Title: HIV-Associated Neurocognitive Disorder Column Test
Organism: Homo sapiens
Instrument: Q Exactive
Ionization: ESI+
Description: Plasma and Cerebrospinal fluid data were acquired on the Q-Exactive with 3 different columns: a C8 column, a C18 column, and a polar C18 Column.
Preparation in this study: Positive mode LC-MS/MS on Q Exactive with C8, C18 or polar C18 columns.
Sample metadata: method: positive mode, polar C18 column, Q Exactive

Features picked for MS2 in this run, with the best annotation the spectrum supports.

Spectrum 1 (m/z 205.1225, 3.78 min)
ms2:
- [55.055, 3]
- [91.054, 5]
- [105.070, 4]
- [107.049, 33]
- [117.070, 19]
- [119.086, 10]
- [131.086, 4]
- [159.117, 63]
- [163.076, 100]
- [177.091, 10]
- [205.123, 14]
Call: Composition C13H17O2+; not identified further. Likely class: Phenylpropanoic acids. (p = 1.00).
Peak assignments: 205.123 precursor | 177.091 C11H13O2+ (loss of C2H4) | 163.076 C10H11O2+ (loss of C3H6) | 159.117 C12H15+ (loss of CH2O2) | 119.086 C9H11+ (loss of C4H6O2) | 117.070 C9H9+ (loss of C4H8O2) | 107.049 C7H7O+ (loss of C6H10O) | 91.054 C7H7+

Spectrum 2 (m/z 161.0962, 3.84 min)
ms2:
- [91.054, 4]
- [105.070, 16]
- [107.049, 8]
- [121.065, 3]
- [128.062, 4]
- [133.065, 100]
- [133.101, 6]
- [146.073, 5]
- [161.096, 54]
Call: Composition C11H13O+; not identified further. (p = 1.00).
Peak assignments: 161.096 precursor | 133.101 C10H13+ (loss of CO) | 133.065 C9H9O+ (loss of C2H4) | 107.049 C7H7O+ (loss of C4H6) | 105.070 C8H9+ (loss of C3H4O) | 91.054 C7H7+ (loss of C4H6O)

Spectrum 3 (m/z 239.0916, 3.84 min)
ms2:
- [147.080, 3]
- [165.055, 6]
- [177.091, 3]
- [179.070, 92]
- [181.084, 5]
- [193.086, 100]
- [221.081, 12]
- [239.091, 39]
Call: Ion C12H15O5+, likely [M+H]+ of C12H14O5; structure open. (p = 0.80).
Chance of each structure for C12H14O5 [M+H]+: 40% 3-carboxy-4-methyl-5-propylene-2-furanpropanoic acid, CC=Cc1oc(CCC(=O)O)c(C(=O)O)c1C | 5% 3,4-dimethyl-5-carboxyethyl-2-furanacrylic acid, Cc1c(C=CC(=O)O)oc(CCC(=O)O)c1C | 55% none of these
Peak assignments: 239.091 precursor | 221.081 C12H13O4+ (loss of H2O) | 193.086 C11H13O3+ (loss of CH2O2) | 179.070 C10H11O3+ (loss of C2H4O2) | 165.055 C9H9O3+ (loss of C3H6O2)

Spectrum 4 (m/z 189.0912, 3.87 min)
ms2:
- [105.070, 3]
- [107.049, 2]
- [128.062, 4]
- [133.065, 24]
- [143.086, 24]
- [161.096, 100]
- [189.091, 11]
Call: Composition C12H13O2+; not identified further. (p = 1.00).
Chance of each structure for C12H14O3 [M+H-H2O]+: 7% 7-(5-oxocyclopenten-1-yl)hept-5-ynoic acid, O=C(O)CCCC#CCC1=CCCC1=O | 3% 9-butylidene-8,10-dioxatricyclo[4.3.1.01,6]dec-4-en-7-one, CCCC=C1OC(=O)C23C=CCCC12O3 | 90% none of these
Peak assignments: 189.091 precursor | 161.096 C11H13O+ (loss of CO) | 143.086 C11H11+ (loss of CH2O2) | 133.065 C9H9O+ (loss of C3H4O)

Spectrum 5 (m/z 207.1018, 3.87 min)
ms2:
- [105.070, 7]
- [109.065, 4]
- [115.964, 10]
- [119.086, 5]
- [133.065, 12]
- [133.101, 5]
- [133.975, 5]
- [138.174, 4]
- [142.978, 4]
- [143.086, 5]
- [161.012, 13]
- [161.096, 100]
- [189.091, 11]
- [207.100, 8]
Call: Ion C12H15O3+, likely [M+H]+ of C12H14O3; structure open. (p = 0.98).
Peak assignments: 207.100 precursor | 189.091 C12H13O2+ (loss of H2O) | 161.096 C11H13O+ (loss of CH2O2) | 143.086 C11H11+ (loss of CH2O2 + H2O) | 133.101 C10H13+ (loss of C2H2O3) | 133.065 C9H9O+ (loss of C3H6O2) | 119.086 C9H11+ (loss of C3H4O3) | 109.065 C7H9O+ (loss of C5H6O2) | 105.070 C8H9+

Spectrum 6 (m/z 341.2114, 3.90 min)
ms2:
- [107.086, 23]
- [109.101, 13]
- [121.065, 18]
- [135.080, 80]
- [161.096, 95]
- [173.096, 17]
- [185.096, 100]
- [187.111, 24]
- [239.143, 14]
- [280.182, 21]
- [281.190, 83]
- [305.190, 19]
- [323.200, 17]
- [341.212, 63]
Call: Composition C22H29O3+; not identified further. Likely class: Steroids and steroid derivatives. (p = 1.00).
Peak assignments: 341.212 precursor | 323.200 C22H27O2+ (loss of H2O) | 305.190 C22H25O+ (loss of 2 H2O) | 281.190 C20H25O+ (loss of C2H4O2) | 280.182 C20H24O+• | 239.143 C17H19O+ | 187.111 C13H15O+ | 185.096 C13H13O+ | 173.096 C12H13O+ | 161.096 C11H13O+ | 135.080 C9H11O+ | 121.065 C8H9O+ | 109.101 C8H13+ | 107.086 C8H11+

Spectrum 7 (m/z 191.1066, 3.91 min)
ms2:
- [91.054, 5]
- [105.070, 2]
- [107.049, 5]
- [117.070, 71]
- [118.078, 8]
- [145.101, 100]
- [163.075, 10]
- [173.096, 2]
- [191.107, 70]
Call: Composition C12H15O2+; not identified further. May be an in-source fragment. (p = 1.00).
Peak assignments: 191.107 precursor | 163.075 C10H11O2+ (loss of C2H4) | 145.101 C11H13+ (loss of CH2O2) | 117.070 C9H9+ (loss of C3H6O2) | 107.049 C7H7O+ (loss of C5H8O) | 91.054 C7H7+

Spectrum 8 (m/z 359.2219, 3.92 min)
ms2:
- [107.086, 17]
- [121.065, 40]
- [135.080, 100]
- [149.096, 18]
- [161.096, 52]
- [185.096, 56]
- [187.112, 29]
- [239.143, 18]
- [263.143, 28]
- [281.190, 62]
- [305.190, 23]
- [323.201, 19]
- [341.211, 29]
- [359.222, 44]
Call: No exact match. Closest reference: Methylprednisolone, CC1=C2CC(=O)C=CC2(C)C2C(O)CC3(C)C(CCC3(O)C(=O)CO)C2C1 ([M+H]+ 375.2166), shifted by -15.9949 (-O). 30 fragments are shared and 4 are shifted. So [M+H]+ of C22H30O4. Probably one oxygen fewer (a deoxy form); the site is not known. The link is tentative.
Peak assignments: 359.222 precursor | 341.211 C22H29O3+ (loss of H2O) | 323.201 C22H27O2+ (loss of 2 H2O) | 305.190 C22H25O+ (loss of 3 H2O) | 281.190 C20H25O+ (loss of C2H6O3) | 263.143 C19H19O+ (loss of C3H12O3) | 187.112 C13H15O+ | 185.096 C13H13O+ | 161.096 C11H13O+ | 149.096 C10H13O+ | 135.080 C9H11O+ | 121.065 C8H9O+ | 107.086 C8H11+

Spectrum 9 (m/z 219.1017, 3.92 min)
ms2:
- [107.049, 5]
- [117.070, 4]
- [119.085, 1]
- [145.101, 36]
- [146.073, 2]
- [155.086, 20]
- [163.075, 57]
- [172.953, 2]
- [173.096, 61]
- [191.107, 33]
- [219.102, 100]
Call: Composition C13H15O3+; not identified further. Likely class: Phenylpropanoic acids. (p = 1.00).
Chance of each structure for C13H16O4 [M+H-H2O]+: 30% Ibuprofen carboxy acid, CC(Cc1ccc(C(C)C(=O)O)cc1)C(=O)O | 70% none of these
Peak assignments: 219.102 precursor | 191.107 C12H15O2+ (loss of CO) | 173.096 C12H13O+ (loss of CH2O2) | 163.075 C10H11O2+ (loss of C3H4O) | 155.086 C12H11+ (loss of CH2O2 + H2O) | 145.101 C11H13+ (loss of C2H2O3) | 117.070 C9H9+ | 107.049 C7H7O+

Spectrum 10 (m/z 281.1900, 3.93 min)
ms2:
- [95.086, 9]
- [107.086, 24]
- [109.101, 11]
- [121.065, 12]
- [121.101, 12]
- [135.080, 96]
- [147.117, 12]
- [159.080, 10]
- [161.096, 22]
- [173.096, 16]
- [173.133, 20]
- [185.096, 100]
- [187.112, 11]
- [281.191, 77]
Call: Composition C20H25O+; not identified further. (p = 1.00).
Peak assignments: 281.191 precursor | 187.112 C13H15O+ (loss of C7H10) | 185.096 C13H13O+ (loss of C7H12) | 173.133 C13H17+ | 173.096 C12H13O+ | 161.096 C11H13O+ | 159.080 C11H11O+ | 147.117 C11H15+ | 135.080 C9H11O+ | 121.101 C9H13+ | 121.065 C8H9O+ | 109.101 C8H13+ | 107.086 C8H11+ | 95.086 C7H11+

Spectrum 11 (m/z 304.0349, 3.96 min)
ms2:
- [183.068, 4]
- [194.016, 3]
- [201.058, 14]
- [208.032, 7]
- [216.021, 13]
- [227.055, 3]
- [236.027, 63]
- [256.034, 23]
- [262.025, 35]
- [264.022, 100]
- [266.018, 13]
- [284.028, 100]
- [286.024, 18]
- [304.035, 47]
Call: Ion C13H10ClF3NO2+, likely [M+H]+ of C13H9ClF3NO2; structure open. (p = 0.94).
Peak assignments: 304.035 precursor | 286.024 C13H8ClF3NO+ (loss of H2O) | 284.028 C13H9ClF2NO2+ (loss of HF) | 266.018 C13H7ClF2NO+ (loss of H3FO) | 262.025 C11H8ClF3NO+ (loss of C2H2O) | 256.034 C12H9ClF2NO+ (loss of CHFO) | 236.027 C12H8ClFNO+ (loss of CH2F2O) | 216.021 C12H7ClNO+ (loss of CH3F3O) | 208.032 C11H8ClFN+ (loss of C2H2F2O2) | 201.058 C12H8FNO+•

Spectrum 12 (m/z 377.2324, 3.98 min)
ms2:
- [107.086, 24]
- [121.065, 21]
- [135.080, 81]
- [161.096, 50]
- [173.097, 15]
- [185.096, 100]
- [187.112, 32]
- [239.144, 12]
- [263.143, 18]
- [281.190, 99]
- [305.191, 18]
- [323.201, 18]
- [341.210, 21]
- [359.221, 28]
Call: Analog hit: 20beta-Dihydroprednisolone | CC12C=CC(=O)C=C1CCC1C2C(O)CC2(C)C1CCC2(O)C(O)CO | [M+H]+ | delta +14.0157 | +CH2. 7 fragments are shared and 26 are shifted. Ion C22H33O5+, neutral C22H32O5. Suggests one more CH2 (methylated form or homolog). The formula is firmer than the structure.
Peak assignments: 323.201 C22H27O2+ (loss of 3 H2O) | 305.191 C22H25O+ (loss of H8O4) | 281.190 C20H25O+ (loss of C2H8O4) | 263.143 C19H19O+ | 187.112 C13H15O+ | 185.096 C13H13O+ | 173.097 C12H13O+ | 161.096 C11H13O+ | 135.080 C9H11O+ | 121.065 C8H9O+ | 107.086 C8H11+

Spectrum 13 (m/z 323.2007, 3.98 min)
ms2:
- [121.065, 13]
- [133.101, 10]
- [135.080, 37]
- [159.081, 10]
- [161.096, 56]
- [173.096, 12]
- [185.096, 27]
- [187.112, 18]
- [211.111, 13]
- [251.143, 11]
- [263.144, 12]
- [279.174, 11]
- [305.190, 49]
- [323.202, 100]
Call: Composition C22H27O2+; not identified further. Likely class: Steroids and steroid derivatives. (p = 0.96) May be an in-source fragment of 8.
Peak assignments: 323.202 precursor | 305.190 C22H25O+ (loss of H2O) | 279.174 C20H23O+ (loss of C2H4O) | 263.144 C19H19O+ (loss of C3H8O) | 251.143 C18H19O+ (loss of C4H8O) | 211.111 C15H15O+ | 187.112 C13H15O+ | 185.096 C13H13O+ | 173.096 C12H13O+ | 161.096 C11H13O+ | 159.081 C11H11O+ | 135.080 C9H11O+ | 133.101 C10H13+ | 121.065 C8H9O+

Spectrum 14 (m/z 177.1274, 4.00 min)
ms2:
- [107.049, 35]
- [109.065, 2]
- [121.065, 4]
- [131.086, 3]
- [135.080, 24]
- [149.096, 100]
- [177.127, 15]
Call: Composition C12H17O+; not identified further. (p = 1.00).
Peak assignments: 177.127 precursor | 149.096 C10H13O+ (loss of C2H4) | 135.080 C9H11O+ (loss of C3H6) | 107.049 C7H7O+ (loss of C5H10)

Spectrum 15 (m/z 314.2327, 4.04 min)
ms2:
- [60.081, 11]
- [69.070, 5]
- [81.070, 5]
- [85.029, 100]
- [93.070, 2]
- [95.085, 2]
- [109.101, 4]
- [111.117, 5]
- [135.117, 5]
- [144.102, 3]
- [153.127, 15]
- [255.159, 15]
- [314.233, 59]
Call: Level 3: CAR 10:1 | C17H31NO4 | [M+H]+.
Peak assignments: 314.233 precursor | 255.159 C14H23O4+ (loss of C3H9N) | 153.127 C10H17O+ | 135.117 C10H15+ | 111.117 C8H15+ | 109.101 C8H13+ | 85.029 C4H5O2+ | 81.070 C6H9+ | 69.070 C5H9+ | 60.081 C3H10N+

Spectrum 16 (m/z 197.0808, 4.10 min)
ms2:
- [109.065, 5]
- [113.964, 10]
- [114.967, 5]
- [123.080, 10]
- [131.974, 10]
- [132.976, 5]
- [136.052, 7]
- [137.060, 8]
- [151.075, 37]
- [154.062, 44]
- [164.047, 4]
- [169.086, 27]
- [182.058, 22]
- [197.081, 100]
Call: Ion C10H13O4+, likely [M+H]+ of C10H12O4; structure open. (p = 0.97).
Chance of each structure for C10H12O4 [M+H]+: 7% 2,6-dimethoxy-3,5-dimethylcyclohexa-2,5-diene-1,4-dione, COC1=C(C)C(=O)C(C)=C(OC)C1=O | 5% Aurantiogliocladin, COC1=C(OC)C(=O)C(C)=C(C)C1=O | 4% 4,5-dimethoxy-3,6-dimethylcyclohexa-3,5-diene-1,2-dione, COC1=C(C)C(=O)C(=O)C(C)=C1OC | 84% none of these
Peak assignments: 197.081 precursor | 182.058 C9H10O4+• | 169.086 C9H13O3+ (loss of CO) | 154.062 C8H10O3+• | 151.075 C9H11O2+ (loss of CH2O2) | 137.060 C8H9O2+ (loss of C2H4O2) | 136.052 C8H8O2+• | 123.080 C8H11O+ (loss of C2H2O3) | 109.065 C7H9O+ (loss of C3H4O3)

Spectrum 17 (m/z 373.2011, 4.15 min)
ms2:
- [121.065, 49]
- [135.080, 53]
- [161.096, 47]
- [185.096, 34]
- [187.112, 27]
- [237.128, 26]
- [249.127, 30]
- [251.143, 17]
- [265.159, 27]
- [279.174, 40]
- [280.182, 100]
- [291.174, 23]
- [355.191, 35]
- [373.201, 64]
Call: Level 3: related to the [M+H]+ ion of Methylprednisolone, CC1=C2CC(=O)C=CC2(C)C2C(O)CC3(C)C(CCC3(O)C(=O)CO)C2C1, with -H2 (-2.0157 Da). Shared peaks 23, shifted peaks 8. Likely C22H28O5, observed as [M+H]+. Treat the relationship as a lead only.
Peak assignments: 373.201 precursor | 355.191 C22H27O4+ (loss of H2O) | 291.174 C21H23O+ (loss of CH6O4) | 280.182 C20H24O+• | 279.174 C20H23O+ (loss of C2H6O4) | 265.159 C19H21O+ | 251.143 C18H19O+ | 237.128 C17H17O+ | 187.112 C13H15O+ | 185.096 C13H13O+ | 161.096 C11H13O+ | 135.080 C9H11O+ | 121.065 C8H9O+

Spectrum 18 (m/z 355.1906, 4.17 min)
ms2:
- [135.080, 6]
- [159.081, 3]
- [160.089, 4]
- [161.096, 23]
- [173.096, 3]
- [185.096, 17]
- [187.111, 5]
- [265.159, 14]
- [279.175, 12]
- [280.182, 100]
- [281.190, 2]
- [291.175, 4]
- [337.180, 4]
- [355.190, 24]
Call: Composition C22H27O4+; not identified further. Likely class: Steroids and steroid derivatives. (p = 1.00).
Peak assignments: 355.190 precursor | 280.182 C20H24O+• | 279.175 C20H23O+ (loss of C2H4O3) | 265.159 C19H21O+ (loss of C3H6O3) | 187.111 C13H15O+ | 185.096 C13H13O+ | 161.096 C11H13O+ | 135.080 C9H11O+

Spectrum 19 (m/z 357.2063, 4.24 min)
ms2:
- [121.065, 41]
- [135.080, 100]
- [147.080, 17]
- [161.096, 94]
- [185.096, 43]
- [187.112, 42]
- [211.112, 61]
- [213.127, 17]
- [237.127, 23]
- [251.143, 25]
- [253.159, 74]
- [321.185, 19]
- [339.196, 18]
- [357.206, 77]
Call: Composition C22H29O4+; not identified further. Likely class: Steroids and steroid derivatives. (p = 1.00).
Peak assignments: 357.206 precursor | 339.196 C22H27O3+ (loss of H2O) | 321.185 C22H25O2+ (loss of 2 H2O) | 253.159 C18H21O+ | 251.143 C18H19O+ | 237.127 C17H17O+ | 213.127 C15H17O+ | 211.112 C15H15O+ | 187.112 C13H15O+ | 185.096 C13H13O+ | 161.096 C11H13O+ | 147.080 C10H11O+ | 135.080 C9H11O+ | 121.065 C8H9O+

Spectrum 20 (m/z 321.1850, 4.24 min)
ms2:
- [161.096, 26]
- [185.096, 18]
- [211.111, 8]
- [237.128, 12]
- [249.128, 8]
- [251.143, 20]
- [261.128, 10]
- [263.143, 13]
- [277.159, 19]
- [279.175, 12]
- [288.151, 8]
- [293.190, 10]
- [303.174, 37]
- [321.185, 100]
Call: Composition C22H25O2+; not identified further. Likely class: Steroids and steroid derivatives. (p = 0.98) Co-elutes with 19, which gives this ion as a fragment: possibly formed in the source.
Peak assignments: 321.185 precursor | 303.174 C22H23O+ (loss of H2O) | 293.190 C21H25O+ (loss of CO) | 288.151 C21H20O+• | 279.175 C20H23O+ (loss of C2H2O) | 277.159 C20H21O+ (loss of C2H4O) | 263.143 C19H19O+ (loss of C3H6O) | 261.128 C19H17O+ (loss of C3H8O) | 251.143 C18H19O+ (loss of C4H6O) | 249.128 C18H17O+ (loss of C4H8O) | 237.128 C17H17O+ (loss of C5H8O) | 211.111 C15H15O+ | 185.096 C13H13O+ | 161.096 C11H13O+

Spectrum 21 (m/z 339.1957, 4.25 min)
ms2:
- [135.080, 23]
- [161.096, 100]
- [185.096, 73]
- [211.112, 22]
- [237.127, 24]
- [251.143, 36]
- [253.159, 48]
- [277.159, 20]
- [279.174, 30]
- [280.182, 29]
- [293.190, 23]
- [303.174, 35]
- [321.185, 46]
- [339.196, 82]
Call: Composition C22H27O3+; not identified further. Likely class: Steroids and steroid derivatives. (p = 1.00) May be an in-source fragment of 19.
Peak assignments: 339.196 precursor | 321.185 C22H25O2+ (loss of H2O) | 303.174 C22H23O+ (loss of 2 H2O) | 293.190 C21H25O+ (loss of CH2O2) | 280.182 C20H24O+• | 279.174 C20H23O+ (loss of C2H4O2) | 277.159 C20H21O+ (loss of C2H6O2) | 253.159 C18H21O+ (loss of C4H6O2) | 251.143 C18H19O+ (loss of C4H8O2) | 237.127 C17H17O+ | 211.112 C15H15O+ | 185.096 C13H13O+ | 161.096 C11H13O+ | 135.080 C9H11O+

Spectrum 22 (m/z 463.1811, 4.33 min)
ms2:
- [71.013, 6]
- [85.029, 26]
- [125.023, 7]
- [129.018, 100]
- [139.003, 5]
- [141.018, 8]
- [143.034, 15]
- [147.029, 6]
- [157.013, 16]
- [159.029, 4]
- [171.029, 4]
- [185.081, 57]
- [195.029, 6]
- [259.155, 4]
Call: Ion formula probably C20H31O12+. (p = 0.70).
Peak assignments: 259.155 C13H23O5+ | 195.029 C9H7O5+ | 185.081 C9H13O4+ | 171.029 C7H7O5+ | 157.013 C6H5O5+ | 147.029 C5H7O5+ | 143.034 C6H7O4+ | 141.018 C6H5O4+ | 129.018 C5H5O4+ | 125.023 C6H5O3+ | 85.029 C4H5O2+ | 71.013 C3H3O2+

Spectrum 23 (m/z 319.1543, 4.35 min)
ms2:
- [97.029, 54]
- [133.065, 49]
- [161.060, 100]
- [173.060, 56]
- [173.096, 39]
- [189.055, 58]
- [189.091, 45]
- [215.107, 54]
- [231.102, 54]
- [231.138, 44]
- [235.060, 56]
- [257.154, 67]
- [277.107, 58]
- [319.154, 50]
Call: Ion C18H23O5+, likely [M+H]+ of C18H22O5; structure open. (p = 0.91).
Peak assignments: 319.154 precursor | 277.107 C15H17O5+ (loss of C3H6) | 257.154 C17H21O2+ (loss of CH2O3) | 235.060 C12H11O5+ (loss of C6H12) | 231.138 C15H19O2+ (loss of C3H4O3) | 231.102 C14H15O3+ (loss of C4H8O2) | 215.107 C14H15O2+ | 189.091 C12H13O2+ | 189.055 C11H9O3+ | 173.096 C12H13O+ | 173.060 C11H9O2+ | 161.060 C10H9O2+ | 133.065 C9H9O+ | 97.029 C5H5O2+

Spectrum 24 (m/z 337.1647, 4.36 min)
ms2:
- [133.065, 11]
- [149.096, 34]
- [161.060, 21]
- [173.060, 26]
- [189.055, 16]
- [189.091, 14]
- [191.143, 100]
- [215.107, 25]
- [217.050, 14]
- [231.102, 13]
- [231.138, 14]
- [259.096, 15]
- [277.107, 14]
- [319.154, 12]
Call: Ion C18H25O6+, likely [M+H]+ of C18H24O6; structure open. (p = 0.86).
Peak assignments: 319.154 C18H23O5+ (loss of H2O) | 277.107 C15H17O5+ (loss of C3H8O) | 259.096 C15H15O4+ (loss of C3H10O2) | 231.138 C15H19O2+ | 231.102 C14H15O3+ | 215.107 C14H15O2+ | 191.143 C13H19O+ | 189.091 C12H13O2+ | 189.055 C11H9O3+ | 173.060 C11H9O2+ | 161.060 C10H9O2+ | 149.096 C10H13O+ | 133.065 C9H9O+

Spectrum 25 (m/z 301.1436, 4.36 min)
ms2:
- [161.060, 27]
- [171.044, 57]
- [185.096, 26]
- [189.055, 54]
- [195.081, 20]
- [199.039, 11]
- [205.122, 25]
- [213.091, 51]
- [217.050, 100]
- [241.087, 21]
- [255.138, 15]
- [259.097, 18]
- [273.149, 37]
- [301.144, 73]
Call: Composition C18H21O4+; not identified further. (p = 0.99).
Peak assignments: 301.144 precursor | 273.149 C17H21O3+ (loss of CO) | 259.097 C15H15O4+ (loss of C3H6) | 255.138 C17H19O2+ (loss of CH2O2) | 241.087 C15H13O3+ (loss of C3H8O) | 217.050 C12H9O4+ (loss of C6H12) | 213.091 C14H13O2+ (loss of C4H8O2) | 205.122 C13H17O2+ (loss of C5H4O2) | 199.039 C12H7O3+ | 195.081 C14H11O+ | 189.055 C11H9O3+ | 185.096 C13H13O+ | 171.044 C11H7O2+ | 161.060 C10H9O2+

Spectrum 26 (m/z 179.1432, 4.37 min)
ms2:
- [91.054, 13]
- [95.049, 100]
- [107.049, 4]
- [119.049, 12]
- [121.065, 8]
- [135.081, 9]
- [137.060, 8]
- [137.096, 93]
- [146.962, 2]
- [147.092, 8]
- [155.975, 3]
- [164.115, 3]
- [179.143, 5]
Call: Ion C12H19O+, likely [M+H]+ of C12H18O; structure open. (p = 0.99).
Chance of each structure for C12H18O [M+H]+: 16% 2,5-Diisopropylphenol, CC(C)c1ccc(C(C)C)c(O)c1 | 8% 1-propan-2-yl-4-propan-2-yloxybenzene, CC(C)Oc1ccc(C(C)C)cc1 | 5% Propofol, CC(C)c1cccc(C(C)C)c1O | 4% 2,6-dipropylphenol, CCCc1cccc(CCC)c1O | 67% none of these
Peak assignments: 179.143 precursor | 137.096 C9H13O+ (loss of C3H6) | 135.081 C9H11O+ (loss of C3H8) | 121.065 C8H9O+ (loss of C4H10) | 95.049 C6H7O+ (loss of C6H12) | 91.054 C7H7+ (loss of C5H12O)

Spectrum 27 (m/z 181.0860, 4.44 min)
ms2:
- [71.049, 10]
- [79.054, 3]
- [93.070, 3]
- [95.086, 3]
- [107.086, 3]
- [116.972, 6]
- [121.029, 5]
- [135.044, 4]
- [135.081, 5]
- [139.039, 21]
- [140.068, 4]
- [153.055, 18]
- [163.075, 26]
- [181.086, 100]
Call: Ion C10H13O3+, likely [M+H]+ of C10H12O3; structure open. (p = 0.81).
Chance of each structure for C10H12O3 [M+H]+: 7% 1-(2,4-Dihydroxyphenyl)-1-butanone, CCCC(=O)c1ccc(O)cc1O | 5% 4-hydroxy-6-[(E)-pent-1-enyl]pyran-2-one, CCCC=Cc1cc(O)cc(=O)o1 | 88% none of these
Peak assignments: 181.086 precursor | 163.075 C10H11O2+ (loss of H2O) | 153.055 C8H9O3+ (loss of C2H4) | 139.039 C7H7O3+ (loss of C3H6) | 135.081 C9H11O+ (loss of CH2O2) | 135.044 C8H7O2+ (loss of C2H6O) | 121.029 C7H5O2+ (loss of C3H8O) | 107.086 C8H11+ (loss of C2H2O3) | 95.086 C7H11+ (loss of C3H2O3) | 93.070 C7H9+ (loss of C3H4O3) | 79.054 C6H7+ | 71.049 C4H7O+

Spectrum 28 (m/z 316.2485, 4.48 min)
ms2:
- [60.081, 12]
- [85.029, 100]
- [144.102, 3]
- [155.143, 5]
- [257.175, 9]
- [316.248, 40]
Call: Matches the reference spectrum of CAR 10:0: C17H33NO4, ion [M+H]+. Branching and the place of the chain on the backbone are not determined. (acylcarnitine).
Peak assignments: 316.248 precursor | 257.175 C14H25O4+ (loss of C3H9N) | 155.143 C10H19O+ | 144.102 C7H14NO2+ | 85.029 C4H5O2+ | 60.081 C3H10N+

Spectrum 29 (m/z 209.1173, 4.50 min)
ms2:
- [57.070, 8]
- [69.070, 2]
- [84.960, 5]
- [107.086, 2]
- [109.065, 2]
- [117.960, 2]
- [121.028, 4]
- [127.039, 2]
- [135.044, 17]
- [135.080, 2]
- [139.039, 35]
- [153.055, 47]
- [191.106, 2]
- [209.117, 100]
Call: Composition C12H17O3+; not identified further. (p = 1.00).
Peak assignments: 209.117 precursor | 191.106 C12H15O2+ (loss of H2O) | 153.055 C8H9O3+ (loss of C4H8) | 139.039 C7H7O3+ (loss of C5H10) | 135.044 C8H7O2+ (loss of C4H10O) | 121.028 C7H5O2+ (loss of C5H12O) | 69.070 C5H9+ | 57.070 C4H9+

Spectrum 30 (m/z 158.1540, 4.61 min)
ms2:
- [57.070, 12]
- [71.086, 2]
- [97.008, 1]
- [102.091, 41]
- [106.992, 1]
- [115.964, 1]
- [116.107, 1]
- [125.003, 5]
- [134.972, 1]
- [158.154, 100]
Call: Ion C9H20NO+, likely [M+H]+ of C9H19NO; structure open. (p = 0.95).
Peak assignments: 158.154 precursor | 102.091 C5H12NO+ (loss of C4H8) | 57.070 C4H9+

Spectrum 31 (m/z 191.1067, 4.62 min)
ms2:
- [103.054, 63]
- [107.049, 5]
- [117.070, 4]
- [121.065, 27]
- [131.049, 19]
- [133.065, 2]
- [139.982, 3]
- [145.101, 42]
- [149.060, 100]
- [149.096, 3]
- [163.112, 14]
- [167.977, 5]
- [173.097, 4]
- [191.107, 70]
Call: Composition C12H15O2+; not identified further. (p = 1.00).
Peak assignments: 191.107 precursor | 173.097 C12H13O+ (loss of H2O) | 163.112 C11H15O+ (loss of CO) | 149.060 C9H9O2+ (loss of C3H6) | 145.101 C11H13+ (loss of CH2O2) | 131.049 C9H7O+ (loss of C3H8O) | 121.065 C8H9O+ (loss of C4H6O) | 107.049 C7H7O+ (loss of C5H8O) | 103.054 C8H7+ (loss of C4H8O2)

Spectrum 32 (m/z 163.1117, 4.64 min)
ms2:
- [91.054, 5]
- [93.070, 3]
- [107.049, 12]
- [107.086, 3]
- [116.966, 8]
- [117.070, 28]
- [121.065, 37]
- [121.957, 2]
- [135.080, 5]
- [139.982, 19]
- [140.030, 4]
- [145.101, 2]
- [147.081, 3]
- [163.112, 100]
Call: Composition C11H15O+; not identified further. (p = 0.99).
Peak assignments: 163.112 precursor | 147.081 C10H11O+ (loss of CH4) | 145.101 C11H13+ (loss of H2O) | 135.080 C9H11O+ (loss of C2H4) | 121.065 C8H9O+ (loss of C3H6) | 117.070 C9H9+ (loss of C2H6O) | 107.086 C8H11+ (loss of C3H4O) | 107.049 C7H7O+ (loss of C4H8) | 93.070 C7H9+ (loss of C4H6O) | 91.054 C7H7+ (loss of C4H8O)

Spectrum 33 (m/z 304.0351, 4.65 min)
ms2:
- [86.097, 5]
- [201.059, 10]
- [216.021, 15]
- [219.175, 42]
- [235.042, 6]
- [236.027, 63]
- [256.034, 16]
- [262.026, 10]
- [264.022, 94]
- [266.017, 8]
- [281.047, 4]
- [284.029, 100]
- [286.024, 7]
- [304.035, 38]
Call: Ion C13H10ClF3NO2+, likely [M+H]+ of C13H9ClF3NO2; structure open. (p = 0.94).
Peak assignments: 304.035 precursor | 286.024 C13H8ClF3NO+ (loss of H2O) | 284.029 C13H9ClF2NO2+ (loss of HF) | 266.017 C13H7ClF2NO+ (loss of H3FO) | 236.027 C12H8ClFNO+ (loss of CH2F2O) | 216.021 C12H7ClNO+ (loss of CH3F3O) | 201.059 C12H8FNO+•
